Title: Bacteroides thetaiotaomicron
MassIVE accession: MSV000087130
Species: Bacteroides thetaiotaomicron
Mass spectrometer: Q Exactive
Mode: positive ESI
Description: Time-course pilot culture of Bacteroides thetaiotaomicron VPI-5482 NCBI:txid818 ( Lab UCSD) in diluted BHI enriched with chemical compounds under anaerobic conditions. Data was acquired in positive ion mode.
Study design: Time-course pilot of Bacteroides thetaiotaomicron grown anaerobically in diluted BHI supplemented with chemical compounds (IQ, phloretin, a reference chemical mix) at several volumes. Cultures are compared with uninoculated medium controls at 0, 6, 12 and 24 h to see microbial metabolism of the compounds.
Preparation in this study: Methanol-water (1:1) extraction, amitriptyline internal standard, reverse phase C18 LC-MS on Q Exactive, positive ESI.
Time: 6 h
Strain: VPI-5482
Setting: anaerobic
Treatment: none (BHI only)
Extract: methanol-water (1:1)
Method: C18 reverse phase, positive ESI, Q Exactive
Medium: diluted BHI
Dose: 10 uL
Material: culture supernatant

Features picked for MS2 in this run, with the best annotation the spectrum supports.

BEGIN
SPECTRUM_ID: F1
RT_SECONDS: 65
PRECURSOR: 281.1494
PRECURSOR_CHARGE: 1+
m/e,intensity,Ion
55.0548,51,C4H7+
56.0499,12,
70.0654,17,
72.0811,890,C4H10N+
84.0810,15,
86.0602,10,
86.0966,21,
91.0543,30,C7H7+ (C7H14N2O4 lost)
104.0529,25,
116.0710,19,
118.0863,17,
119.0492,59,C8H7O+ (C6H14N2O3 lost)
120.0809,51,
121.0648,26,
129.1022,14,
136.0758,1000,C8H10NO+ (C6H11NO3 lost)
147.0441,12,C9H7O2+ (C5H14N2O2 lost)
165.0547,64,C9H9O3+ (C5H12N2O lost)
182.0813,150,C9H12NO3+ (C5H9NO lost)
235.1444,32,C13H19N2O2+ (CH2O2 lost)
264.1232,15,
281.1497,83,C14H21N2O4+ precursor
END
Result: Formula C14H20N2O4, ion [M+H]+. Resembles Val-Tyr (CC(C)C(N)C(=O)NC(Cc1ccc(O)cc1)C(=O)O) but not peak for peak; possibly an isomer. The isomer Tyrosyl-Valine (CC(C)C(NC(=O)C(N)Cc1ccc(O)cc1)C(=O)O) fits about as well.

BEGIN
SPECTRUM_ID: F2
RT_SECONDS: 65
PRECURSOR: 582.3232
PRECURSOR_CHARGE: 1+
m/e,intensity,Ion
70.0655,501,C4H8N+
84.0445,53,C4H6NO+
84.0809,252,C5H10N+
86.0601,18,
127.0867,29,
129.0658,51,C5H9N2O2+
129.1023,1000,C6H13N2O+
155.0816,24,
169.1333,13,
187.1079,91,C8H15N2O3+
211.1079,13,
215.1393,175,C10H19N2O3+
226.1186,15,
240.0977,13,
240.1343,61,C11H18N3O3+
244.1296,14,
268.1299,21,
357.1768,28,
368.1933,12,
396.1887,12,
454.2297,51,C20H32N5O7+ (C6H12N2O lost)
582.3273,28,C26H44N7O8+ precursor
END
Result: Ion C26H44N7O8+, likely [M+H]+ of C26H43N7O8; structure open. (p = 0.92).
Candidates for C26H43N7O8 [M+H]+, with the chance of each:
  CC(C)C(NC(=O)C1CCCN1C(=O)C(CCCCN)NC(=O)C(CCC(N)=O)NC(=O)C1CCC(=O)N1)C(=O)O (in silico) (21%)
  something else (79%)

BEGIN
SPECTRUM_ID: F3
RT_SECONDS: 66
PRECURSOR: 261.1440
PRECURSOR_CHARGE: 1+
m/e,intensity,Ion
70.0655,134,C4H8N+ (C7H13NO5 lost)
72.0810,67,C4H10N+ (C7H11NO5 lost)
84.0446,581,C4H6NO+ (C7H15NO4 lost)
84.0810,79,C5H10N+ (C6H11NO5 lost)
86.0966,1000,C5H12N+ (C6H9NO5 lost)
87.0998,68,
101.0710,111,C4H9N2O+ (C7H12O4 lost)
102.0550,166,C4H8NO2+ (C7H13NO3 lost)
102.0741,71,
110.0713,66,
120.0809,63,C8H10N+ (C3H11NO5 lost)
129.0659,136,C5H9N2O2+ (C6H12O3 lost)
129.1024,51,C6H13N2O+ (C5H8O4 lost)
130.0697,35,
132.1020,892,C6H14NO2+ (C5H7NO3 lost)
133.1055,86,
136.0759,30,
141.0660,73,C6H9N2O2+ (C5H12O3 lost)
190.1270,25,
197.1286,915,C10H17N2O2+ (CH2O2 + H2O lost)
225.1237,79,C11H17N2O3+ (2 H2O lost)
243.1341,700,C11H19N2O4+ (H2O lost)
END
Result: Ion C11H21N2O5+, likely [M+H]+ of C11H20N2O5; structure open. Class: Carboxylic acids and derivatives. (p = 1.00).
Candidates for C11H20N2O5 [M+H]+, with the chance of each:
  Glu-Leu, CC(C)CC(NC(=O)C(N)CCC(=O)O)C(=O)O (19%)
  glutamylisoleucine, CCC(C)C(NC(=O)C(N)CCC(=O)O)C(=O)O (10%)
  something else (71%)

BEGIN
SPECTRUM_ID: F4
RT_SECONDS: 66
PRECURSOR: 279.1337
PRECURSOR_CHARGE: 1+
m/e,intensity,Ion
70.0655,189,C4H8N+ pyrrolinium (proline/pyrrolidine immonium)
84.0446,15,
86.0601,13,
86.0965,17,
91.0543,36,C7H7+ benzyl/tropylium
104.0529,23,
114.0551,42,C5H8NO2+ (*N1CCCC1C(=O)O)
116.0707,1000,C5H10NO2+ (*N1CCCC1C(=O)O)
119.0492,52,C8H7O+ (C6H12N2O3 lost)
120.0808,73,
121.0648,17,C8H9O+ (C6H10N2O3 lost)
132.0656,82,
133.0319,20,
136.0758,942,C8H10NO+ tyrosine immonium
147.0441,37,C9H7O2+ (C5H12N2O2 lost)
150.0584,25,
262.1078,37,C14H16NO4+ (NH3 lost)
279.1340,171,C14H19N2O4+ precursor
END
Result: Level 2: tyrosyl-proline | C14H18N2O4 | [M+H]+ | NC(Cc1ccc(O)cc1)C(=O)N1CCCC1C(=O)O

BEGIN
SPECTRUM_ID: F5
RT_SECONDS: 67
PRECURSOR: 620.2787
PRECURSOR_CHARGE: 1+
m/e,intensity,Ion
70.0654,89,C4H8N+
74.0602,121,C3H8NO+
84.0446,400,C4H6NO+
86.0966,1000,C5H12N+
102.0551,540,C4H8NO2+
125.1077,69,C7H13N2+
130.0500,278,C5H8NO3+
142.1229,219,C8H16NO+
148.0606,688,C5H10NO4+
152.1073,110,C9H14NO+
187.1445,295,C9H19N2O2+
195.0769,137,C9H11N2O3+
197.1285,636,C10H17N2O2+
203.1033,156,C8H15N2O4+
213.0875,229,C9H13N2O4+
215.1394,218,C10H19N2O3+
231.0975,221,C9H15N2O5+
241.0824,412,C10H13N2O5+
259.0927,522,C10H15N2O6+
277.1034,104,C10H17N2O7+
326.1714,205,C15H24N3O5+
388.1360,60,C15H22N3O9+
END
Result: Ion C25H42N5O13+, likely [M+H]+ of C25H41N5O13; structure open. (p = 0.99).
Candidates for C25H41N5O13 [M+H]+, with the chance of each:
  CC(C)CC(N)C(=O)NC(C(=O)NC(CCC(=O)O)C(=O)NC(CCC(=O)O)C(=O)NC(CCC(=O)O)C(=O)O)C(C)O (in silico) (9%)
  CCC(C)C(N)C(=O)NC(C(=O)NC(CCC(=O)O)C(=O)NC(CCC(=O)O)C(=O)NC(CCC(=O)O)C(=O)O)C(C)O (in silico) (4%)
  something else (87%)

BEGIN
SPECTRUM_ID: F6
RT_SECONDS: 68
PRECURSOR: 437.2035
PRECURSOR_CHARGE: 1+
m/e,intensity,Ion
70.0655,732,C4H8N+
84.0810,24,
86.0602,19,
86.0965,50,C5H12N+
89.0710,12,
110.0714,69,C5H8N3+
116.0706,11,
129.1026,18,
136.0759,234,C8H10NO+
143.0814,13,
156.0769,43,C6H10N3O2+
185.0919,21,
203.1027,1000,C8H15N2O4+
207.1131,118,C11H15N2O2+
235.1077,23,
END
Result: Ion C20H29N4O7+, likely [M+H]+ of C20H28N4O7; structure open. Class: Polypeptides. (p = 0.99).
Candidates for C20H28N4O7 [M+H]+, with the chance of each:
  CC(NC(=O)C(N)Cc1ccc(O)cc1)C(=O)N1CCCC1C(=O)NC(CO)C(=O)O (in silico) (10%)
  CC(N)C(=O)NC(Cc1ccc(O)cc1)C(=O)N1CCCC1C(=O)NC(CO)C(=O)O (in silico) (6%)
  something else (84%)

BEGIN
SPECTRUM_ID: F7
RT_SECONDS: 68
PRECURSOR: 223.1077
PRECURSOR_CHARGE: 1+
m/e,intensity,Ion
120.0809,1000,C8H10N+ phenylalanine immonium
131.0492,20,C9H7O+ (C2H8N2O2 lost)
149.0596,17,C9H9O2+ (*C(Cc1ccccc1)C(=O)O)
166.0864,556,C9H12NO2+ (*NC(Cc1ccccc1)C(=O)O)
177.1023,210,C10H13N2O+ (CH2O2 lost)
223.1081,32,C11H15N2O3+ precursor
END
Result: [M+H]+, C11H14N2O3, NCC(=O)NC(Cc1ccccc1)C(=O)O, Glycyl-L-phenylalanine [level 2]

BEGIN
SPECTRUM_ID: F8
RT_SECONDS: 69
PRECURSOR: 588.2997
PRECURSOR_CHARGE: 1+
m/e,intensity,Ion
60.0449,108,C2H6NO+
70.0655,506,C4H8N+
72.0811,79,C4H10N+
74.0604,110,C3H8NO+
84.0811,73,C5H10N+
115.0502,61,C4H7N2O2+
157.0609,50,C6H9N2O3+
185.0561,87,C7H9N2O4+
187.1079,1000,C8H15N2O3+
198.0874,81,C8H12N3O3+
202.0824,482,C7H12N3O4+
217.1193,50,
257.1247,66,C10H17N4O4+
259.1043,60,C9H15N4O5+
267.1096,60,C11H15N4O4+
268.0932,248,C11H14N3O5+
285.1197,915,C11H17N4O5+
303.1302,351,C11H19N4O6+
356.1937,80,C15H26N5O5+
366.1776,64,C16H24N5O5+
384.1883,317,C16H26N5O6+
402.1989,82,C16H28N5O7+ (C8H14N2O3 lost)
END
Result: Ion C24H42N7O10+, likely [M+H]+ of C24H41N7O10; structure open. (p = 0.98)

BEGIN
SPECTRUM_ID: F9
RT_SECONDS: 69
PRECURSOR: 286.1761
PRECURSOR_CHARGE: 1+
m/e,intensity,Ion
70.0655,1000,C4H8N+
72.0811,117,C4H10N+
84.0445,22,
84.0810,34,
86.0966,141,C5H12N+
110.0714,43,C5H8N3+ (C8H16O4 lost)
116.0707,515,C5H10NO2+ (C8H14N2O2 lost)
127.0867,964,C6H11N2O+ (C7H13NO3 lost)
128.0705,22,
129.1024,29,
132.1019,24,
143.1181,186,C7H15N2O+ (C6H9NO3 lost)
155.0816,478,C7H11N2O2+ (C6H13NO2 lost)
169.1334,15,
171.1130,46,C8H15N2O2+ (C5H9NO2 lost)
173.0923,88,C7H13N2O3+ (C6H11NO lost)
183.1129,25,
183.1491,26,
229.1549,178,C11H21N2O3+ (C2H3NO lost)
231.1246,15,
269.1492,32,
286.1768,132,C13H24N3O4+ precursor
END
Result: Ion C13H24N3O4+, likely [M+H]+ of C13H23N3O4; structure open. (p = 0.98).
Candidates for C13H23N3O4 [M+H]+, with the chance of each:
  Gly-Pro-Ile, CCC(C)C(NC(=O)C1CCCN1C(=O)CN)C(=O)O (16%)
  Gly-Pro-Leu, CC(C)CC(NC(=O)C1CCCN1C(=O)CN)C(=O)O (10%)
  something else (74%)

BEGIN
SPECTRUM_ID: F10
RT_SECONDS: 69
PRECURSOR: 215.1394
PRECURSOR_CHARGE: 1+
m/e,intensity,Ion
55.0548,32,C4H7+ (C6H12N2O3 lost)
70.0655,199,C4H8N+ pyrrolinium (proline/pyrrolidine immonium)
72.0811,536,C4H10N+ valine immonium
86.0966,57,C5H12N+ (C5H7NO3 lost)
116.0707,1000,C5H10NO2+ (*N1CCCC1C(=O)O)
127.0866,53,C6H11N2O+ (C4H8O2 lost)
141.1022,28,
141.1389,12,
169.1336,78,
187.1443,10,
197.0922,48,
197.1287,29,
215.1393,149,C10H19N2O3+ precursor
END
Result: Valylproline, C10H18N2O3, [M+H]+, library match (level 2). SMILES C1(C(=O)O)CCCN1C(=O)C(N)C(C)C Possibly an in-source product of F5.

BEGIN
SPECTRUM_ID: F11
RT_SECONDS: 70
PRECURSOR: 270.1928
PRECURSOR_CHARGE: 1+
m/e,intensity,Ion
60.0561,28,
70.0655,35,C4H8N+
86.0966,23,
98.0601,47,C5H8NO+ (C7H16N4O lost)
110.0714,9,
112.0871,8,
115.0867,8,
127.0867,9,
138.1277,8,
141.1024,13,
155.0816,9,
166.1228,13,
182.1654,28,
183.1494,196,C10H19N2O+ (C2H5N3O lost)
210.1601,31,C11H20N3O+ (CH4N2O lost)
211.1443,748,C11H19N2O2+ (CH5N3 lost)
225.1715,14,
228.1712,10,
253.1661,140,C12H21N4O2+ (NH3 lost)
270.1927,1000,C12H24N5O2+ precursor
END
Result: Ion C12H24N5O2+, likely [M+H]+ of C12H23N5O2; structure open. (p = 0.98).
Candidates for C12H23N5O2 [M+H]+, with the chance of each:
  cyclo(L-Leu-Arg), CC(C)CC1NC(=O)C(CCCNC(=N)N)NC1=O (44%)
  CCC(C)C1NC(=O)C(CCCNC(=N)N)NC1=O (in silico) (7%)
  something else (49%)

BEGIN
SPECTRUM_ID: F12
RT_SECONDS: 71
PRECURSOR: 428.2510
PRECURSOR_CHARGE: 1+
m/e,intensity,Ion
70.0655,500,C4H8N+
72.0812,10,
84.0446,16,
84.0810,35,
86.0966,120,C5H12N+
101.0711,15,
110.0714,20,
115.0868,16,
129.1024,39,
130.0500,87,C5H8NO3+
147.0765,356,C5H11N2O3+
155.0818,15,
157.1337,85,C8H17N2O+
169.1339,14,
183.1490,15,
185.1282,13,
197.1285,13,
227.1029,77,C10H15N2O4+
244.1295,1000,C10H18N3O4+ (C9H16N2O2 lost)
428.2533,24,C19H34N5O6+ precursor
END
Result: Ion C19H34N5O6+, likely [M+H]+ of C19H33N5O6; structure open. (p = 1.00).
Candidates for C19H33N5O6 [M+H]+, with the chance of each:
  CCC(C)C(NC(=O)C(C)N)C(=O)N1CCCC1C(=O)NC(CCC(N)=O)C(=O)O (in silico) (10%)
  CC(C)CC(NC(=O)C(C)N)C(=O)N1CCCC1C(=O)NC(CCC(N)=O)C(=O)O (in silico) (7%)
  something else (83%)

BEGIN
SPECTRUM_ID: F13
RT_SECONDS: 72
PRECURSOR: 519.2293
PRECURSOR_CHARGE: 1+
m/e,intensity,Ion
70.0654,47,C4H8N+
84.0446,824,C4H6NO+
86.0966,547,C5H12N+
102.0550,896,C4H8NO2+
129.0659,130,C5H9N2O2+
130.0500,396,C5H8NO3+
141.0660,96,C6H9N2O2+
148.0605,411,C5H10NO4+
170.1176,52,C9H16NO2+
195.0767,68,C9H11N2O3+
197.1285,736,C10H17N2O2+
213.0873,69,C9H13N2O4+
215.1393,754,C10H19N2O3+
225.1236,302,C11H17N2O3+
241.0820,520,C10H13N2O5+
243.1340,188,C11H19N2O4+
244.1290,46,C10H18N3O4+
259.0927,1000,C10H15N2O6+
277.1032,161,C10H17N2O7+
326.1716,40,C15H24N3O5+ (C6H11NO6 lost)
354.1662,87,C16H24N3O6+ (C5H11NO5 lost)
372.1759,41,C16H26N3O7+ (C5H9NO4 lost)
END
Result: Ion C21H35N4O11+, likely [M+H]+ of C21H34N4O11; structure open. (p = 0.99).
Candidates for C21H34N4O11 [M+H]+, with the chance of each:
  CC(C)CC(NC(=O)C(N)CCC(=O)O)C(=O)NC(CCC(=O)O)C(=O)NC(CCC(=O)O)C(=O)O (in silico) (15%)
  something else (85%)

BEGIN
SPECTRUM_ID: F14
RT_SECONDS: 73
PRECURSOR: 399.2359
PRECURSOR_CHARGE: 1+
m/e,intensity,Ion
60.0561,61,
70.0655,398,C4H8N+
72.0811,48,C4H10N+
84.0445,57,C4H6NO+
84.0811,40,C5H10N+
86.0601,29,
86.0965,194,C5H12N+
112.0870,109,C5H10N3+
113.0707,26,C5H9N2O+
115.0866,94,C5H11N2O+
116.0707,210,C5H10NO2+
129.0661,89,C5H9N2O2+
158.0925,365,C6H12N3O2+
169.1335,26,C9H17N2O+
175.1190,223,C6H15N4O2+
187.1072,27,
197.1285,270,C10H17N2O2+
286.1511,175,
311.2073,32,C15H27N4O3+ (C2H4N2O2 lost)
315.1351,32,
382.2088,28,C17H28N5O5+ (NH3 lost)
399.2352,1000,C17H31N6O5+ precursor
END
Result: [M+H]+, C17H30N6O5, CCC(C)C(NC(=O)C1CCC(=O)N1)C(=O)NC(CCCN=C(N)N)C(=O)O, Pyroglutamylisoleucylarginine [level 2] Stereochemistry is not determined.

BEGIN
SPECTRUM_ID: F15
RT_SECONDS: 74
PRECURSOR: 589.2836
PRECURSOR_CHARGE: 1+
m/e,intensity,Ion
60.0449,72,C2H6NO+
70.0655,499,C4H8N+
72.0811,149,C4H10N+
74.0605,59,C3H8NO+
84.0810,27,
86.0606,27,
86.0965,52,C5H12N+
105.0659,76,C3H9N2O2+
171.0760,49,C7H11N2O3+
173.1288,31,
187.1078,1000,C8H15N2O3+
199.0722,30,
203.0657,56,C7H11N2O5+
258.1090,35,
268.0921,61,C11H14N3O5+
286.1033,198,C11H16N3O6+
286.1768,44,C13H24N3O4+
304.1141,52,C11H18N3O7+
340.1527,31,
357.1784,30,
385.1714,80,
403.1848,33,
END
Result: Ion C24H41N6O11+, likely [M+H]+ of C24H40N6O11; structure open. (p = 0.91)

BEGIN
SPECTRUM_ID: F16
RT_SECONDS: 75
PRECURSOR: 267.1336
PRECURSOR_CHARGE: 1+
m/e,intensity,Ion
56.0500,88,C3H6N+
58.0657,30,C3H8N+
70.0655,32,C4H8N+ (C9H11NO4 lost)
72.0811,19,C4H10N+ (C9H9NO4 lost)
74.0604,1000,C3H8NO+ (C10H11NO3 lost)
84.0445,33,C4H6NO+ (C9H13NO3 lost)
84.0809,14,C5H10N+ (C8H9NO4 lost)
86.0965,17,C5H12N+ (C8H7NO4 lost)
101.0710,21,C4H9N2O+ (C9H10O3 lost)
120.0809,410,C8H10N+ phenylalanine immonium
149.0601,12,C9H9O2+ (*C(Cc1ccccc1)C(=O)O)
166.0864,566,C9H12NO2+ (*NC(Cc1ccccc1)C(=O)O)
203.1183,19,C12H15N2O+ (CH2O2 + H2O lost)
221.1287,93,C12H17N2O2+ (CH2O2 lost)
249.1234,65,C13H17N2O3+ (H2O lost)
267.1341,144,C13H19N2O4+ precursor
END
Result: Putatively H-Thr-Phe-OH (C13H18N2O4, [M+H]+): c1cccc(CC(NC(=O)C(N)C(C)O)C(=O)O)c1

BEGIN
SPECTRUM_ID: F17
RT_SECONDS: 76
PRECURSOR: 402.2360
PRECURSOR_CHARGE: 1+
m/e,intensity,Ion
55.0548,39,
69.0702,13,
70.0655,76,C4H8N+
72.0811,1000,C4H10N+
84.0810,14,
86.0966,334,C5H12N+
87.0554,60,C3H7N2O+
110.0714,12,
129.1024,111,C6H13N2O+
133.0609,499,C4H9N2O3+
136.0759,97,C8H10NO+
143.1181,43,C7H15N2O+
157.0974,34,
171.1130,216,C8H15N2O2+
215.1029,36,
225.1597,96,C12H21N2O2+ (C5H11N3O4 lost)
232.1295,136,C9H18N3O4+ (C8H14N2O2 lost)
270.1816,105,C13H24N3O3+ (C4H8N2O3 lost)
289.1513,33,
299.1388,24,
385.2096,19,
402.2354,38,C17H32N5O6+ precursor
END
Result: Ion C17H32N5O6+, likely [M+H]+ of C17H31N5O6; structure open. Class: Polypeptides. (p = 1.00).
Candidates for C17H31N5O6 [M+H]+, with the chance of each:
  CCC(C)C(N)C(=O)NCC(=O)NC(C(=O)NC(CC(N)=O)C(=O)O)C(C)C (in silico) (10%)
  CC(C)CC(N)C(=O)NCC(=O)NC(C(=O)NC(CC(N)=O)C(=O)O)C(C)C (in silico) (6%)
  something else (84%)

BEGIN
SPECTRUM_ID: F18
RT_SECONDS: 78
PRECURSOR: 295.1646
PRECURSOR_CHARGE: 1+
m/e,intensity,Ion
69.0703,39,
70.0655,16,C4H8N+
84.0446,54,
84.0810,19,C5H10N+
86.0603,10,
86.0966,1000,C5H12N+
91.0542,13,C7H7+
102.0551,15,
119.0492,19,C8H7O+ (C7H16N2O3 lost)
120.0809,138,C8H10N+ (C7H13NO4 lost)
121.0649,12,
121.0841,15,
129.1021,11,C6H13N2O+ (C9H10O3 lost)
132.1022,12,
136.0758,453,C8H10NO+ (C7H13NO3 lost)
165.0548,36,C9H9O3+ (C6H14N2O lost)
166.0865,90,
182.0814,81,C9H12NO3+ (C6H11NO lost)
231.1128,57,
249.1597,13,C14H21N2O2+ (CH2O2 lost)
277.1186,38,
295.1653,50,C15H23N2O4+ precursor
END
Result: C15H22N2O4, [M+H]+: Ile-Tyr or an isomer (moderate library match). CCC(C)C(N)C(=O)NC(Cc1ccc(O)cc1)C(=O)O

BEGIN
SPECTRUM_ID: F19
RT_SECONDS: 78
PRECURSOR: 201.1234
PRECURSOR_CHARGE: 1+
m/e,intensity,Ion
60.0449,341,C2H6NO+ (C7H11NO2 lost)
69.0702,29,C5H9+ (C4H8N2O3 lost)
70.0292,57,C3H4NO+ (C6H13NO2 lost)
70.0655,45,C4H8N+ (C5H9NO3 lost)
72.0448,19,
72.0813,22,C4H10N+ (C5H7NO3 lost)
84.0446,18,C4H6NO+ (C5H11NO2 lost)
86.0966,1000,C5H12N+ (C4H5NO3 lost)
87.0554,136,C3H7N2O+ (C6H10O2 lost)
110.0965,19,C7H12N+ (C2H5NO3 lost)
114.0915,77,C6H12NO+ (C3H5NO2 lost)
126.0912,45,C7H12NO+ (C2H5NO2 lost)
128.1071,174,C7H14NO+ (C2H3NO2 lost)
138.0914,31,
141.1023,50,
153.1024,191,
155.1179,86,C8H15N2O+ (CH2O2 lost)
156.1021,76,
173.1286,600,C8H17N2O2+ (CO lost)
175.1192,17,
183.1129,119,C9H15N2O2+ (H2O lost)
201.1235,551,C9H17N2O3+ precursor
END
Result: Level 3: related to the [M+H]+ ion of Ser-Ile, CCC(C)C(NC(=O)C(N)CO)C(=O)O, with -H2O (-18.0106 Da). Ion formula C9H17N2O3+. The link is tentative.

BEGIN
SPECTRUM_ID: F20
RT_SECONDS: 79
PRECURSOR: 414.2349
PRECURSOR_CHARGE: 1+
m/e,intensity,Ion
70.0655,416,C4H8N+
84.0445,11,
86.0965,75,C5H12N+
101.0709,11,
115.0866,13,
130.0500,79,C5H8NO3+
143.1180,100,C7H15N2O+
147.0765,334,C5H11N2O3+
171.1128,13,
183.1495,16,
226.1184,15,
227.1027,72,C10H15N2O4+ (C8H17N3O2 lost)
244.1294,1000,C10H18N3O4+ (C8H14N2O2 lost)
END
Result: Ion C18H32N5O6+, likely [M+H]+ of C18H31N5O6; structure open. (p = 1.00).
Candidates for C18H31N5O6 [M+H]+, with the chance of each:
  CC(C)CC(NC(=O)CN)C(=O)N1CCCC1C(=O)NC(CCC(N)=O)C(=O)O (in silico) (6%)
  CCC(C)C(NC(=O)CN)C(=O)N1CCCC1C(=O)NC(CCC(N)=O)C(=O)O (in silico) (5%)
  something else (89%)

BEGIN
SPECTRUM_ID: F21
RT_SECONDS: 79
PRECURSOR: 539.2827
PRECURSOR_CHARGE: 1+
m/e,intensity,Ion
70.0655,817,C4H8N+
84.0808,14,
86.0602,94,C4H8NO+
127.0867,1000,C6H11N2O+
139.0866,17,
143.0817,25,
155.0816,405,C7H11N2O2+
169.1336,16,
171.0765,62,C7H11N2O3+
211.1084,17,
215.1393,338,C10H19N2O3+
222.1228,14,
228.0978,30,
250.1185,48,C12H16N3O3+
268.1295,60,C12H18N3O4+
272.1608,26,
325.1508,63,C14H21N4O5+
339.2036,12,
385.2089,72,C17H29N4O6+ (C7H10N2O2 lost)
539.2833,59,C24H39N6O8+ precursor
END
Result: Ion C24H39N6O8+, likely [M+H]+ of C24H38N6O8; structure open. (p = 0.99).
Candidates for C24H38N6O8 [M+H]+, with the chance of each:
  CC(C)C(NC(=O)C1CCCN1C(=O)CNC(=O)C1CC(O)CN1C(=O)C1CCCN1C(=O)CN)C(=O)O (in silico) (15%)
  something else (85%)

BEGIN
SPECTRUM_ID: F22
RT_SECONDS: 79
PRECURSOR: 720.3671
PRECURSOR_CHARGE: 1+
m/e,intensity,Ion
70.0658,116,C4H8N+
79.9485,45,
84.0810,304,C5H10N+
86.0968,111,C5H12N+
93.0448,49,C5H5N2+
110.0713,1000,C5H8N3+
110.1176,42,
116.0708,87,C5H10NO2+
117.0257,41,
129.1023,526,C6H13N2O+
138.0669,41,C6H8N3O+
156.0769,238,C6H10N3O2+
166.0613,76,C7H8N3O2+
176.1186,98,C10H14N3+
182.2336,40,
207.1492,61,C12H19N2O+
226.1197,86,C10H16N3O3+
234.1230,43,C12H16N3O2+
235.1192,456,C11H15N4O2+
251.1513,54,C12H19N4O2+
253.1295,200,C11H17N4O3+
END
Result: Composition C32H50N9O10+; not identified further. (p = 0.97)

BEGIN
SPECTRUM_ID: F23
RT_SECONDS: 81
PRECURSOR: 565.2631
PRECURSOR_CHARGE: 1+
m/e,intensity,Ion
70.0655,1000,C4H8N+
86.0601,12,
116.0708,18,
117.0657,20,
120.0807,14,
136.0757,189,C8H10NO+
139.0867,16,
145.0609,101,C5H9N2O3+
147.0767,52,C5H11N2O3+
157.0973,250,C7H13N2O2+
167.0815,29,
185.0922,366,C8H13N2O3+
207.1129,112,C11H15N2O2+
216.0982,17,
224.1021,41,
234.1084,127,C8H16N3O5+
235.1082,35,
242.1142,47,C10H16N3O4+
244.0925,46,C9H14N3O5+
260.1253,18,
313.1515,58,C13H21N4O5+
331.1615,701,C13H23N4O6+
END
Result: Ion C25H37N6O9+, likely [M+H]+ of C25H36N6O9; structure open. (p = 1.00).
Candidates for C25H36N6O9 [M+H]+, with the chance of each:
  CC(N)C(=O)NC(Cc1ccc(O)cc1)C(=O)N1CCCC1C(=O)NC(CO)C(=O)NCC(=O)NC(C)C(=O)O (in silico) (17%)
  something else (83%)

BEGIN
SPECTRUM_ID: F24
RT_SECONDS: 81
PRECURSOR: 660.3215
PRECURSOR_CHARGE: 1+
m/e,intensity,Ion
70.0654,156,C4H8N+
72.0811,43,C4H10N+
74.0603,91,C3H8NO+
84.0444,66,C4H6NO+
86.0601,261,C4H8NO+
86.0966,708,C5H12N+
102.0549,150,C4H8NO2+
131.0816,119,C5H11N2O2+
143.0817,274,C6H11N2O2+
143.1180,215,C7H15N2O+
159.0764,205,C6H11N2O3+
171.0765,1000,C7H11N2O3+
171.1130,92,C8H15N2O2+
187.0717,42,C7H11N2O4+
187.1082,41,C8H15N2O3+
188.1033,55,C7H14N3O3+
203.1395,113,C9H19N2O3+
225.0870,76,C10H13N2O4+
256.1657,130,C12H22N3O3+
284.1606,273,C13H22N3O4+
288.1199,54,
373.2088,489,C16H29N4O6+
END
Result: Ion C27H46N7O12+, likely [M+H]+ of C27H45N7O12; structure open. (p = 0.99)

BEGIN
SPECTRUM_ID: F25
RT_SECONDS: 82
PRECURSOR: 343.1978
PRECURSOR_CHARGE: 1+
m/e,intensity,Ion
70.0655,1000,C4H8N+
72.0811,84,C4H10N+
84.0810,51,C5H10N+
86.0965,163,C5H12N+
115.0865,27,
116.0708,34,
127.0867,130,C6H11N2O+
129.1022,64,C6H13N2O+
130.0653,67,C9H8N+
143.1179,95,C7H15N2O+
155.0816,158,C7H11N2O2+ (C8H16N2O3 lost)
167.0815,46,C8H11N2O2+ (C7H16N2O3 lost)
173.0922,510,C7H13N2O3+ (C8H14N2O2 lost)
184.1083,45,C8H14N3O2+ (C7H13NO3 lost)
200.1392,32,
212.1044,139,C11H16O4+•
229.1195,38,
229.1548,151,C11H21N2O3+ (C4H6N2O2 lost)
246.1450,55,C10H20N3O4+ (C5H7NO lost)
284.1396,127,
309.1422,27,
326.1664,56,
END
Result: Tentative composition C15H27N4O5+. May be an in-source fragment. (p = 0.62)
